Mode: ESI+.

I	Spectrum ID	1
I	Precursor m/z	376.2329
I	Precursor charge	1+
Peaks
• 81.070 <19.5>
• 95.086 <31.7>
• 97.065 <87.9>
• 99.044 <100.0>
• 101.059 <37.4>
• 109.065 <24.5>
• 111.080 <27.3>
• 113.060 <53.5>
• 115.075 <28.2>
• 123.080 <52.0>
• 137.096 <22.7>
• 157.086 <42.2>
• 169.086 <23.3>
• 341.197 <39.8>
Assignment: Ion C18H34NO7+, likely [M+NH4]+ of C18H30O7; structure open. Eluted at 774 s. Collision energy 32.
Peaks: 81.070 C6H9+ | 95.086 C7H11+ | 97.065 C6H9O+ | 99.044 C5H7O2+ | 101.059 C5H9O2+ | 109.065 C7H9O+ | 111.080 C7H11O+ | 113.060 C6H9O2+ | 115.075 C6H11O2+ | 137.096 C9H13O+ | 157.086 C8H13O3+ | 169.086 C9H13O3+ | 341.197 C18H29O6+ (H2O + NH3 lost)

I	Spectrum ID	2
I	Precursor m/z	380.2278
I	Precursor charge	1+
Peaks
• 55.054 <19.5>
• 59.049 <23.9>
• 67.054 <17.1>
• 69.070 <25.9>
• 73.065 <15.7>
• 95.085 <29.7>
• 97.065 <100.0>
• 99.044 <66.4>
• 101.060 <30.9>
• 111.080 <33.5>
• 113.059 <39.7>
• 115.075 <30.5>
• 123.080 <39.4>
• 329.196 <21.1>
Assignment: Ion C17H34NO8+, likely [M+NH4]+ of C17H30O8; structure open. Eluted at 775 s. Collision energy 32.
Peaks: 55.054 C4H7+ | 59.049 C3H7O+ | 67.054 C5H7+ | 69.070 C5H9+ | 73.065 C4H9O+ | 95.085 C7H11+ | 97.065 C6H9O+ | 99.044 C5H7O2+ | 101.060 C5H9O2+ | 111.080 C7H11O+ | 113.059 C6H9O2+ | 115.075 C6H11O2+

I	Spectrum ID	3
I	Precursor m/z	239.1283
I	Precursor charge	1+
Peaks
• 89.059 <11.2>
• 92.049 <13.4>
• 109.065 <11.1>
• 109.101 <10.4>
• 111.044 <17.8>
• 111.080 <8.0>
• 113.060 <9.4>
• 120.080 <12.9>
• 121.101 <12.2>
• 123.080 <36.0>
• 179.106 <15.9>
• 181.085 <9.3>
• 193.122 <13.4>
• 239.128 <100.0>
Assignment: Formula only (level 4): ion C13H19O4+; adduct uncertain. Eluted at 785 s. Collision energy 32.
Peaks: 89.059 C4H9O2+ | 109.065 C7H9O+ | 109.101 C8H13+ | 111.044 C6H7O2+ | 111.080 C7H11O+ | 113.060 C6H9O2+ | 179.106 C11H15O2+ (C2H4O2 lost) | 181.085 C10H13O3+ (C3H6O lost) | 193.122 C12H17O2+ (CH2O2 lost) | 239.128 precursor

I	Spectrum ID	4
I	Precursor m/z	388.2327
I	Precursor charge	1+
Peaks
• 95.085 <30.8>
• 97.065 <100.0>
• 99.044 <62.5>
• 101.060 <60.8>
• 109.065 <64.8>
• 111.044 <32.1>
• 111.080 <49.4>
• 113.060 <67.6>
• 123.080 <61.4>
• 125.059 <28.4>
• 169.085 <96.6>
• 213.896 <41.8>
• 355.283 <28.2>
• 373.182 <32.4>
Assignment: Composition C19H34NO7+; not identified further. Another ion of the same compound would help confirm this. Eluted at 789 s. Collision energy 32.
Peaks: 95.085 C7H11+ | 97.065 C6H9O+ | 99.044 C5H7O2+ | 101.060 C5H9O2+ | 109.065 C7H9O+ | 111.044 C6H7O2+ | 111.080 C7H11O+ | 113.060 C6H9O2+ | 125.059 C7H9O2+ | 169.085 C9H13O3+

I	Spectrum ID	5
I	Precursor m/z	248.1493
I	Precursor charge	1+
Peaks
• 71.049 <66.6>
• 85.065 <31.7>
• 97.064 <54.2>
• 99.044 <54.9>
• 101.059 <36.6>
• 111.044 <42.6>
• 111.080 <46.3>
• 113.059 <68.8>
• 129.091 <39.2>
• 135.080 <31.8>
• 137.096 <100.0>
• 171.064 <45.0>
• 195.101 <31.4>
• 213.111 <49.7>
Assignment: Composition C11H22NO5+; not identified further. Eluted at 793 s. Collision energy 32.
Peaks: 71.049 C4H7O+ | 85.065 C5H9O+ | 97.064 C6H9O+ | 99.044 C5H7O2+ | 101.059 C5H9O2+ | 111.044 C6H7O2+ | 111.080 C7H11O+ | 113.059 C6H9O2+ | 129.091 C7H13O2+ | 135.080 C9H11O+ | 137.096 C9H13O+ | 171.064 C8H11O4+ (C3H11NO lost) | 195.101 C11H15O3+ (2 H2O + NH3 lost) | 213.111 C11H17O4+ (H2O + NH3 lost)

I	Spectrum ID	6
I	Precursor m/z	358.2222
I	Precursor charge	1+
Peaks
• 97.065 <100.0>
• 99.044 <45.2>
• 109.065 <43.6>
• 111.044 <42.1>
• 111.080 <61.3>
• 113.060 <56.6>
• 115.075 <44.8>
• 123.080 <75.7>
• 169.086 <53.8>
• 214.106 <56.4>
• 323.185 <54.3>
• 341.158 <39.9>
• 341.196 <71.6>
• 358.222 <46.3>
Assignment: Composition C18H32NO6+; not identified further. Eluted at 795 s. Collision energy 32.
Peaks: 97.065 C6H9O+ | 99.044 C5H7O2+ | 109.065 C7H9O+ | 111.044 C6H7O2+ | 111.080 C7H11O+ | 113.060 C6H9O2+ | 115.075 C6H11O2+ | 169.086 C9H13O3+ | 214.106 C10H16NO4+ | 323.185 C18H27O5+ (H2O + NH3 lost) | 341.196 C18H29O6+ (NH3 lost) | 358.222 precursor

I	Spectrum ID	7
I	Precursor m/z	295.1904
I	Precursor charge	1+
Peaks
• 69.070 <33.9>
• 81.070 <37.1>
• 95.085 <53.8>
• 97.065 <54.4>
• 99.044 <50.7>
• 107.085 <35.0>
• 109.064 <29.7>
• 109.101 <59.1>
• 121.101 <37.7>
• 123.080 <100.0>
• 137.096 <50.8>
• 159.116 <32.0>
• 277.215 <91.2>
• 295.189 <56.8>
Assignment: Composition C17H27O4+; not identified further. Eluted at 823 s. Collision energy 32.
Peaks: 69.070 C5H9+ | 81.070 C6H9+ | 95.085 C7H11+ | 97.065 C6H9O+ | 99.044 C5H7O2+ | 107.085 C8H11+ | 109.064 C7H9O+ | 109.101 C8H13+ | 137.096 C9H13O+ | 159.116 C12H15+ | 295.189 precursor

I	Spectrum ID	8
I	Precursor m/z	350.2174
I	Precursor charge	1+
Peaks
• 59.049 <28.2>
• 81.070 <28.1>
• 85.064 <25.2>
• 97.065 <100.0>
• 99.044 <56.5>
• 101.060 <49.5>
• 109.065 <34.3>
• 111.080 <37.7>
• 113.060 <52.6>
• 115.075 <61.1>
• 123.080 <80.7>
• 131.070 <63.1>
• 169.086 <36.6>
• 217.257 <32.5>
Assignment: Ion C16H32NO7+, likely [M+NH4]+ of C16H28O7; structure open. Eluted at 836 s. Collision energy 32.
Peaks: 59.049 C3H7O+ | 81.070 C6H9+ | 85.064 C5H9O+ | 97.065 C6H9O+ | 99.044 C5H7O2+ | 101.060 C5H9O2+ | 109.065 C7H9O+ | 111.080 C7H11O+ | 113.060 C6H9O2+ | 115.075 C6H11O2+ | 131.070 C6H11O3+ | 169.086 C9H13O3+

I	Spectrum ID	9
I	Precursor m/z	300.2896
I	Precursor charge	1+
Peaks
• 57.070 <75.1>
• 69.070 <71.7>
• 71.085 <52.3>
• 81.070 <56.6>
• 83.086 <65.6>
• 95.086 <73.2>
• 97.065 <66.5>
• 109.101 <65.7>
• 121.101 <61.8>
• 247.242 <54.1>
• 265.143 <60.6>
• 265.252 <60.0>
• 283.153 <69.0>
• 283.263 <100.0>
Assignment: Composition C18H38NO2+; not identified further. Eluted at 881 s. Collision energy 32.
Peaks: 57.070 C4H9+ | 69.070 C5H9+ | 71.085 C5H11+ | 81.070 C6H9+ | 83.086 C6H11+ | 95.086 C7H11+ | 97.065 C6H9O+ | 109.101 C8H13+ | 247.242 C18H31+ (2 H2O + NH3 lost) | 265.252 C18H33O+ (H2O + NH3 lost) | 283.263 C18H35O2+ (NH3 lost)

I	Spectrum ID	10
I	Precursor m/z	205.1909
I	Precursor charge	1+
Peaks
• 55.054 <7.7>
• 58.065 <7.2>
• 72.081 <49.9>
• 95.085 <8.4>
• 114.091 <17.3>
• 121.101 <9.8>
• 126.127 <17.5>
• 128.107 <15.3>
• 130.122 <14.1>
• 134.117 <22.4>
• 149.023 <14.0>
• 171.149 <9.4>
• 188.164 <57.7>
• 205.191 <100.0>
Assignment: Ion C10H25N2O2+, likely [M+H]+ of C10H24N2O2; structure open. Eluted at 881 s. Collision energy 32.
Peaks: 55.054 C4H7+ | 58.065 C3H8N+ | 72.081 C4H10N+ | 95.085 C7H11+ | 126.127 C8H16N+ (C2H9NO2 lost) | 128.107 C7H14NO+ (C3H11NO lost) | 130.122 C7H16NO+ (C3H9NO lost) | 134.117 C6H16NO2+ (C4H9N lost) | 171.149 C9H19N2O+ (CH6O lost) | 188.164 C10H22NO2+ (NH3 lost) | 205.191 precursor

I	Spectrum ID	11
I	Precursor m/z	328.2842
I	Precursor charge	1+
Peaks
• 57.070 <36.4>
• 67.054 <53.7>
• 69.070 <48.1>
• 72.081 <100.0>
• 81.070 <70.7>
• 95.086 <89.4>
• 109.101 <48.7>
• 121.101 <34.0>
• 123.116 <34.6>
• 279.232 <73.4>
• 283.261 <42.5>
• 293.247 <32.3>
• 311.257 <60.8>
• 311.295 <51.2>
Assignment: Composition C19H38NO3+; not identified further. Eluted at 890 s. Collision energy 32.
Peaks: 57.070 C4H9+ | 67.054 C5H7+ | 69.070 C5H9+ | 81.070 C6H9+ | 95.086 C7H11+ | 109.101 C8H13+ | 279.232 C18H31O2+ (CH7NO lost) | 283.261 C18H35O2+ (CH3NO lost) | 293.247 C19H33O2+ (H2O + NH3 lost) | 311.257 C19H35O3+ (NH3 lost)

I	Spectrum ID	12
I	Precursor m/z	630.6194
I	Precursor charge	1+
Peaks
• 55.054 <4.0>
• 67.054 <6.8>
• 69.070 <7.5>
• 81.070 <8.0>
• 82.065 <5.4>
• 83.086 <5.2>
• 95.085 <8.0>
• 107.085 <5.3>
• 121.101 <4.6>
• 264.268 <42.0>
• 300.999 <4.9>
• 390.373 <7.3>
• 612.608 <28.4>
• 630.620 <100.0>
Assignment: Head-group and chain ions give ceramide: Cer 18:1;O2/24:1, C42H81NO3, [M+H-H2O]+. Eluted at 891 s. Collision energy 32.
Peaks: 55.054 C4H7+ | 67.054 C5H7+ | 69.070 C5H9+ | 81.070 C6H9+ | 82.065 C5H8N+ | 83.086 C6H11+ | 95.085 C7H11+ | 107.085 C8H11+ | 264.268 C18H34N+ | 390.373 C26H48NO+ | 612.608 C42H78NO+ (H2O lost) | 630.620 precursor

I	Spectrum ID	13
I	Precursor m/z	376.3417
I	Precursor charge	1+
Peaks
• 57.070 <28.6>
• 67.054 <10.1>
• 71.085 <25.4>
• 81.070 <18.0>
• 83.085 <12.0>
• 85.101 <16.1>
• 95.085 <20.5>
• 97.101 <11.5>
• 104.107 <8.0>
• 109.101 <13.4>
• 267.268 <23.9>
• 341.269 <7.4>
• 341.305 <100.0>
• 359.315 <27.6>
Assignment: Composition C21H46NO4+; not identified further. Likely class: Glycerolipids. Eluted at 891 s. Collision energy 32.
Peaks: 57.070 C4H9+ | 67.054 C5H7+ | 71.085 C5H11+ | 81.070 C6H9+ | 83.085 C6H11+ | 85.101 C6H13+ | 95.085 C7H11+ | 97.101 C7H13+ | 109.101 C8H13+ | 267.268 C18H35O+ | 341.305 C21H41O3+ (H2O + NH3 lost) | 359.315 C21H43O4+ (NH3 lost)

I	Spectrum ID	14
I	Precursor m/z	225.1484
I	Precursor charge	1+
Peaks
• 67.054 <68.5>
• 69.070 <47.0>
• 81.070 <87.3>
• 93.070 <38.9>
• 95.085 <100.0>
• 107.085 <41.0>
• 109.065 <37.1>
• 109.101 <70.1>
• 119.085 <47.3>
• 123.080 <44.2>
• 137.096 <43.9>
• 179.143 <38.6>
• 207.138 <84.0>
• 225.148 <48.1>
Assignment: Composition C13H21O3+; not identified further. Eluted at 893 s. Collision energy 32.
Peaks: 67.054 C5H7+ | 69.070 C5H9+ | 81.070 C6H9+ | 93.070 C7H9+ | 95.085 C7H11+ | 107.085 C8H11+ | 109.065 C7H9O+ | 109.101 C8H13+ | 119.085 C9H11+ | 137.096 C9H13O+ (C4H8O2 lost) | 179.143 C12H19O+ (CH2O2 lost) | 207.138 C13H19O2+ (H2O lost) | 225.148 precursor

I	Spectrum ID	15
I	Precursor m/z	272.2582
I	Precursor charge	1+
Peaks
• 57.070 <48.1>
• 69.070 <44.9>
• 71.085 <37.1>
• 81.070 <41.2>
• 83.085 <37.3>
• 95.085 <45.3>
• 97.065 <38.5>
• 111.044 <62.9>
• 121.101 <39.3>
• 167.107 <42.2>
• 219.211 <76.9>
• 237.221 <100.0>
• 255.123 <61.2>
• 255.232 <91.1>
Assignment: Composition C16H34NO2+; not identified further. Eluted at 893 s. Collision energy 32.
Peaks: 57.070 C4H9+ | 69.070 C5H9+ | 71.085 C5H11+ | 81.070 C6H9+ | 83.085 C6H11+ | 95.085 C7H11+ | 97.065 C6H9O+ | 219.211 C16H27+ (2 H2O + NH3 lost) | 237.221 C16H29O+ (H2O + NH3 lost) | 255.232 C16H31O2+ (NH3 lost)

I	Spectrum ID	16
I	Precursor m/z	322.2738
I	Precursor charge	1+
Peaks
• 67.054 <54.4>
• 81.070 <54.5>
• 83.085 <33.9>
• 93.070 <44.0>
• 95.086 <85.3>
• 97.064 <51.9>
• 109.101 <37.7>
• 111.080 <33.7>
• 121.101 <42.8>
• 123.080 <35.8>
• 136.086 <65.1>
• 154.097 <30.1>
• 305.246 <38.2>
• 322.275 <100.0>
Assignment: Composition C20H36NO2+; not identified further. Eluted at 893 s. Collision energy 32.
Peaks: 67.054 C5H7+ | 81.070 C6H9+ | 83.085 C6H11+ | 93.070 C7H9+ | 95.086 C7H11+ | 97.064 C6H9O+ | 109.101 C8H13+ | 111.080 C7H11O+ | 305.246 C20H33O2+ (NH3 lost) | 322.275 precursor

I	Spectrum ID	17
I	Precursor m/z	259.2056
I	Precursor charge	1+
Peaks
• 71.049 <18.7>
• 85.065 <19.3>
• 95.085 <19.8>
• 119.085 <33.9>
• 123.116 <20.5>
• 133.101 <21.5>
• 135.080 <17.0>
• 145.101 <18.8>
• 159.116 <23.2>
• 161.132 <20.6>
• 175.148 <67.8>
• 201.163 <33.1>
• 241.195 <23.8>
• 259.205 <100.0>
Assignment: Composition C18H27O+; not identified further. Likely class: Prenol lipids. Eluted at 896 s. Collision energy 32.
Peaks: 71.049 C4H7O+ | 85.065 C5H9O+ | 95.085 C7H11+ | 119.085 C9H11+ | 133.101 C10H13+ | 135.080 C9H11O+ | 145.101 C11H13+ | 159.116 C12H15+ | 161.132 C12H17+ (C6H10O lost) | 175.148 C13H19+ (C5H8O lost) | 201.163 C15H21+ (C3H6O lost) | 241.195 C18H25+ (H2O lost) | 259.205 precursor

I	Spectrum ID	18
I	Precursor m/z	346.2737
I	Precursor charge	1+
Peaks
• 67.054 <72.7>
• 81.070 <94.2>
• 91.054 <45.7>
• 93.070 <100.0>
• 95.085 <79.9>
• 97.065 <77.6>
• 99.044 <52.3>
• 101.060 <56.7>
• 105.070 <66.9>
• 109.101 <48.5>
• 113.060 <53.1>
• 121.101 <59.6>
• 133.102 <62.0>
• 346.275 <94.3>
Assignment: Composition C22H36NO2+; not identified further. Eluted at 897 s. Collision energy 32.
Peaks: 67.054 C5H7+ | 81.070 C6H9+ | 91.054 C7H7+ | 93.070 C7H9+ | 95.085 C7H11+ | 97.065 C6H9O+ | 99.044 C5H7O2+ | 101.060 C5H9O2+ | 105.070 C8H9+ | 109.101 C8H13+ | 113.060 C6H9O2+ | 133.102 C10H13+ | 346.275 precursor

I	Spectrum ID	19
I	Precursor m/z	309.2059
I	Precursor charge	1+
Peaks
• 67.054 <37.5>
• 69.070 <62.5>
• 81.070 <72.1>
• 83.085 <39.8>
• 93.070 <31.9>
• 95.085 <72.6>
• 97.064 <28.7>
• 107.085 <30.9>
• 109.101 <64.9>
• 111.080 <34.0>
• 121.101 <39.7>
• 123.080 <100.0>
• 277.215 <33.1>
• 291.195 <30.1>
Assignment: Composition C18H29O4+; not identified further. Eluted at 898 s. Collision energy 32.
Peaks: 67.054 C5H7+ | 69.070 C5H9+ | 81.070 C6H9+ | 83.085 C6H11+ | 93.070 C7H9+ | 95.085 C7H11+ | 97.064 C6H9O+ | 107.085 C8H11+ | 109.101 C8H13+ | 111.080 C7H11O+ | 291.195 C18H27O3+ (H2O lost)

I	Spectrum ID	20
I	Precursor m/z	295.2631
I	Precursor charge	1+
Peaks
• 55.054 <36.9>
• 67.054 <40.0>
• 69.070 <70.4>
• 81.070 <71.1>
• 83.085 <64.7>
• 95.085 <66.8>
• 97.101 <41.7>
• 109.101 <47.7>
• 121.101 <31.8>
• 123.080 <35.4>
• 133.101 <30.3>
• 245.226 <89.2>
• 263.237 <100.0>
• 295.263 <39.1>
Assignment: Composition C19H35O2+; not identified further. Eluted at 898 s. Collision energy 32.
Peaks: 55.054 C4H7+ | 67.054 C5H7+ | 69.070 C5H9+ | 81.070 C6H9+ | 83.085 C6H11+ | 95.085 C7H11+ | 97.101 C7H13+ | 109.101 C8H13+ | 133.101 C10H13+ | 245.226 C18H29+ (CH6O2 lost) | 263.237 C18H31O+ (CH4O lost) | 295.263 precursor

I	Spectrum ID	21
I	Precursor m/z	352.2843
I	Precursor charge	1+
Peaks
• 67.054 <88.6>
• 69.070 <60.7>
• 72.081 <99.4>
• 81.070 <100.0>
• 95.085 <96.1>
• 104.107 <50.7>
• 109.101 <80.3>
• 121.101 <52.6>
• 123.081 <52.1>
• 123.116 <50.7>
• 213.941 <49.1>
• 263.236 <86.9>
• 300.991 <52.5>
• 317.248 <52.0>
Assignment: Composition C21H38NO3+; not identified further. Eluted at 898 s. Collision energy 32.
Peaks: 67.054 C5H7+ | 69.070 C5H9+ | 81.070 C6H9+ | 95.085 C7H11+ | 109.101 C8H13+ | 263.236 C18H31O+ (C3H7NO2 lost) | 317.248 C21H33O2+ (H2O + NH3 lost)

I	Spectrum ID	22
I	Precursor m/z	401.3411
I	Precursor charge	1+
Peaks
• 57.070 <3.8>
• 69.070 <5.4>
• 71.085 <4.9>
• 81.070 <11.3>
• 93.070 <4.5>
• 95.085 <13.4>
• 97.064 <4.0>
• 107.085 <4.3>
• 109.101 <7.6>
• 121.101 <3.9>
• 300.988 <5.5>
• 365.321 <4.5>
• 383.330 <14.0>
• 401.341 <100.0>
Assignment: Composition C27H45O2+; not identified further. Eluted at 898 s. Collision energy 32.
Peaks: 57.070 C4H9+ | 69.070 C5H9+ | 71.085 C5H11+ | 81.070 C6H9+ | 93.070 C7H9+ | 95.085 C7H11+ | 97.064 C6H9O+ | 107.085 C8H11+ | 109.101 C8H13+ | 365.321 C27H41+ (2 H2O lost) | 383.330 C27H43O+ (H2O lost) | 401.341 precursor

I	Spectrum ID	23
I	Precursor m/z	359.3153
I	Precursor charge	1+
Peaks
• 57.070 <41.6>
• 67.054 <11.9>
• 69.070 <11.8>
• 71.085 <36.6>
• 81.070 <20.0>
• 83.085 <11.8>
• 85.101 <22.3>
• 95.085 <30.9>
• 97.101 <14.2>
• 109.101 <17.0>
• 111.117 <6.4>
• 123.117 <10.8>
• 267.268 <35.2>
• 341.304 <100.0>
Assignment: Composition C21H43O4+; not identified further. Eluted at 899 s. Collision energy 32.
Peaks: 57.070 C4H9+ | 67.054 C5H7+ | 69.070 C5H9+ | 71.085 C5H11+ | 81.070 C6H9+ | 83.085 C6H11+ | 85.101 C6H13+ | 95.085 C7H11+ | 97.101 C7H13+ | 109.101 C8H13+ | 111.117 C8H15+ | 267.268 C18H35O+ (C3H8O3 lost) | 341.304 C21H41O3+ (H2O lost)

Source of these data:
Organism or sample type: Mus musculus
Acquired on: Thermo Q Exactive HF hybrid Orbitrap
Run details: material: liver; medium: standard chow diet
Project: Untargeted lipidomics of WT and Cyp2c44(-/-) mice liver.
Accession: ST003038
